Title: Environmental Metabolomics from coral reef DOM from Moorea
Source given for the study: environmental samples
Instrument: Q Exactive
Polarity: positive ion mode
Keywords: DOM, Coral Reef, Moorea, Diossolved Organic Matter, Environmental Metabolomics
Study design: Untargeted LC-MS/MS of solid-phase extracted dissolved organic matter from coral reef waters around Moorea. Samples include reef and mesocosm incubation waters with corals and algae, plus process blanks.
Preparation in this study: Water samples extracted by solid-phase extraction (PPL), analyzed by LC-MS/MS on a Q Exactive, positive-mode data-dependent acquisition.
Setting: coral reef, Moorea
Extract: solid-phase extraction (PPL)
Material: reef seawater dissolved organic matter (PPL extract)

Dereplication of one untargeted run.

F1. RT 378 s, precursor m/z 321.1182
(91.0391 78) C3H7O3+, (111.0078 192) C5H3O3+, (129.0183 1000) C5H5O4+ (loss of C8H16O5), (139.0027 256), (147.0289 54) C5H7O5+ (loss of C8H14O4), (148.1121 48), (157.0134 440) C6H5O5+ (loss of C7H16O4), (185.0810 232) C9H13O4+ (loss of C4H8O5), (201.0394 88) C8H9O6+ (loss of C5H12O3)
-> The ion is C13H21O9+. Likely class: Carboxylic acids and derivatives.

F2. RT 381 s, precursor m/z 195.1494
(79.0545 24) C6H7+ (loss of C5H12N2O), (93.0700 52) C7H9+ (loss of C4H10N2O), (95.0857 20) C7H11+ (loss of C4H8N2O), (107.0856 88) C8H11+ (loss of C3H8N2O), (121.0650 41) C8H9O+ (loss of C3H10N2), (121.1013 60) C9H13+ (loss of C2H6N2O), (131.0704 19), (135.0444 26), (135.0806 181) C9H11O+ (loss of C2H8N2), (135.1167 29) C10H15+ (loss of CH4N2O), (139.0868 21) C7H11N2O+ (loss of C4H8), (149.0963 37) C10H13O+ (loss of CH6N2), (152.0947 40) C8H12N2O+•, (153.1024 246) C8H13N2O+ (loss of C3H6), (163.0392 137), (163.0756 46), (177.0908 21), (195.1495 1000) C11H19N2O+ (precursor)
-> The ion is C11H19N2O+.

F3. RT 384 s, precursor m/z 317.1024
(107.0492 1000) C7H7O+, (133.0650 75) C9H9O+ (loss of C8H8O5), (135.0441 73) C8H7O2+ (loss of C9H10O4), (147.0441 82) C9H7O2+ (loss of C8H10O4), (163.0391 584) C9H7O3+ (loss of C8H10O3), (168.0149 102), (169.0184 102), (177.0413 121), (201.0911 113) C13H13O2+ (loss of C4H4O4), (205.0499 148) C11H9O4+ (loss of C6H8O2), (211.0286 88), (229.0860 495) C14H13O3+ (loss of C3H4O3), (239.1074 78) C16H15O2+ (loss of CH2O4), (240.1960 178), (257.0807 771) C15H13O4+ (loss of C2H4O2), (258.2064 523), (285.1228 77), (317.1040 91) C17H17O6+ (precursor)
-> The ion is C17H17O6+.
